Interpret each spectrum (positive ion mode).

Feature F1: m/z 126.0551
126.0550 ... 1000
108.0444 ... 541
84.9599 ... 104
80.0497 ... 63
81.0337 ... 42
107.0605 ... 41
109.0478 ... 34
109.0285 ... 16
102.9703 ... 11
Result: Ion formula C6H8NO2+; adduct and structure open. Class: Phenols. tR 6.0 min.
Annotated peaks: m/z 126.0550 C6H8NO2+ precursor; m/z 108.0444 C6H6NO+; m/z 81.0337 C5H5O+; m/z 80.0497 C5H6N+

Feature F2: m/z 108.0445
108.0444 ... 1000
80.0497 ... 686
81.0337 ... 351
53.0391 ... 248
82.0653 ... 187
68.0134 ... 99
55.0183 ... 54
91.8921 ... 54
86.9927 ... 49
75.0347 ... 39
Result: Ion formula C6H6NO+; adduct and structure open. tR 5.9 min.
Possible structures (probability): 3-amino-4-hydroxycyclohexa-2,5-dien-1-one, NC1=CC(=O)C=CC1O as [M+H-H2O]+ 0.18; Pyridine-3-carbaldehyde, O=Cc1cccnc1 as [M+H]+ 0.05; none of these 0.77
Annotated peaks: m/z 108.0444 C6H6NO+ precursor; m/z 81.0337 C5H5O+; m/z 80.0497 C5H6N+; m/z 68.0134 C3H2NO+; m/z 55.0183 C3H3O+; m/z 53.0391 C4H5+

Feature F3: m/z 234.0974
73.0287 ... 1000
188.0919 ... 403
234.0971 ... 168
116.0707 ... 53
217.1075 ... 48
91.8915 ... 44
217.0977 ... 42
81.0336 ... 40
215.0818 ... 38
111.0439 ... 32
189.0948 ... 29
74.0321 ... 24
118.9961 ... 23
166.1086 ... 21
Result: Ion formula C9H16NO6+; adduct and structure open. Class: Carboxylic acids and derivatives. tR 6.0 min.
Possible structures for C9H15NO6 [M+H]+ (probability): 2-[bis(2-formyloxyethyl)amino]ethyl formate, O=COCCN(CCOC=O)CCOC=O 0.42; 3-[bis(2-formyloxyethyl)amino]propanoic acid, O=COCCN(CCOC=O)CCC(=O)O 0.05; 3-[bis(2-carboxyethyl)amino]propanoic acid, O=C(O)CCN(CCC(=O)O)CCC(=O)O 0.04; none of these 0.49
Annotated peaks: m/z 234.0971 C9H16NO6+ precursor; m/z 188.0919 C8H14NO4+; m/z 116.0707 C5H10NO2+; m/z 81.0336 C5H5O+; m/z 73.0287 C3H5O2+

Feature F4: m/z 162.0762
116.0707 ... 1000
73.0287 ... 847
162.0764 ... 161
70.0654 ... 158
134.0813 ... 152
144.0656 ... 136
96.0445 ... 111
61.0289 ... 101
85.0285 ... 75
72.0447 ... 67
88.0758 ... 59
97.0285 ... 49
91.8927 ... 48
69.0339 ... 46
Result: Ion formula C6H12NO4+; adduct and structure open. tR 5.9 min.
Annotated peaks: m/z 162.0764 C6H12NO4+ precursor; m/z 144.0656 C6H10NO3+; m/z 134.0813 C5H12NO3+; m/z 116.0707 C5H10NO2+; m/z 97.0285 C5H5O2+; m/z 96.0445 C5H6NO+; m/z 88.0758 C4H10NO+; m/z 85.0285 C4H5O2+; m/z 73.0287 C3H5O2+; m/z 72.0447 C3H6NO+; m/z 70.0654 C4H8N+; m/z 69.0339 C4H5O+; m/z 61.0289 C2H5O2+

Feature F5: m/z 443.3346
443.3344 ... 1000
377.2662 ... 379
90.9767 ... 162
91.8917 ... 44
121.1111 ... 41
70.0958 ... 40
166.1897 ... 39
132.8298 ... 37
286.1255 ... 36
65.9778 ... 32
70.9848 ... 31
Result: Unknown. tR 6.1 min.

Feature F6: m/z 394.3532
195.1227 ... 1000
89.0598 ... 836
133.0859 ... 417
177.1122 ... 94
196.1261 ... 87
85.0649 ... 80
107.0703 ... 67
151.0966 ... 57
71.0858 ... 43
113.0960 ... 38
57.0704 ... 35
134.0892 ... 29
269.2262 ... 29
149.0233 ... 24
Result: C21H48NO5+; most likely C21H44O5 as [M+NH4]+. No structure assigned. Class: Organooxygen compounds. tR 6.0 min.
Possible structures for C21H44O5 [M+NH4]+ (probability): 2-[2-[2-(2-tridecoxyethoxy)ethoxy]ethoxy]ethanol, CCCCCCCCCCCCCOCCOCCOCCOCCO 0.13; 2-[2-[2-(2-tridecan-7-yloxyethoxy)ethoxy]ethoxy]ethanol, CCCCCCC(CCCCCC)OCCOCCOCCOCCO 0.06; CCCCCCCCCCCC(C)OCCOCCOCCOCCO (in silico) 0.04; none of these 0.77
Annotated peaks: m/z 195.1227 C8H19O5+; m/z 151.0966 C6H15O4+; m/z 107.0703 C4H11O3+; m/z 85.0649 C5H9O+; m/z 71.0858 C5H11+

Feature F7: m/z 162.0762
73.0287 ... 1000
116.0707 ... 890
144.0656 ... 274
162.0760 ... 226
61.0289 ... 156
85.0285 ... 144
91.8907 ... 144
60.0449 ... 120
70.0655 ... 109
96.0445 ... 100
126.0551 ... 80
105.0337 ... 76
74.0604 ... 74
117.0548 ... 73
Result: Ion formula C6H12NO4+; adduct and structure open. tR 6.1 min.
Annotated peaks: m/z 162.0760 C6H12NO4+ precursor; m/z 144.0656 C6H10NO3+; m/z 126.0551 C6H8NO2+; m/z 117.0548 C5H9O3+; m/z 116.0707 C5H10NO2+; m/z 96.0445 C5H6NO+; m/z 85.0285 C4H5O2+; m/z 74.0604 C3H8NO+; m/z 73.0287 C3H5O2+; m/z 70.0655 C4H8N+; m/z 61.0289 C2H5O2+; m/z 60.0449 C2H6NO+

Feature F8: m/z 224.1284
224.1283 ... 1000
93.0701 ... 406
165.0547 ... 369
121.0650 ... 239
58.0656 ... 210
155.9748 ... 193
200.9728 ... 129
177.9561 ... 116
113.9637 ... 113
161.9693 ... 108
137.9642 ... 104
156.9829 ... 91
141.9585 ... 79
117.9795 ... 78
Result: Ion formula C12H18NO3+; adduct and structure open. tR 5.8 min.
Annotated peaks: m/z 224.1283 C12H18NO3+ precursor; m/z 165.0547 C9H9O3+; m/z 121.0650 C8H9O+; m/z 93.0701 C7H9+; m/z 58.0656 C3H8N+

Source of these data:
Source: Homo sapiens
Acquired on: Q Exactive
Study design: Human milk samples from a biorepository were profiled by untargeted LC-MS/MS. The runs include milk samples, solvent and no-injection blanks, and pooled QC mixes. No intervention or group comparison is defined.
Material: human milk
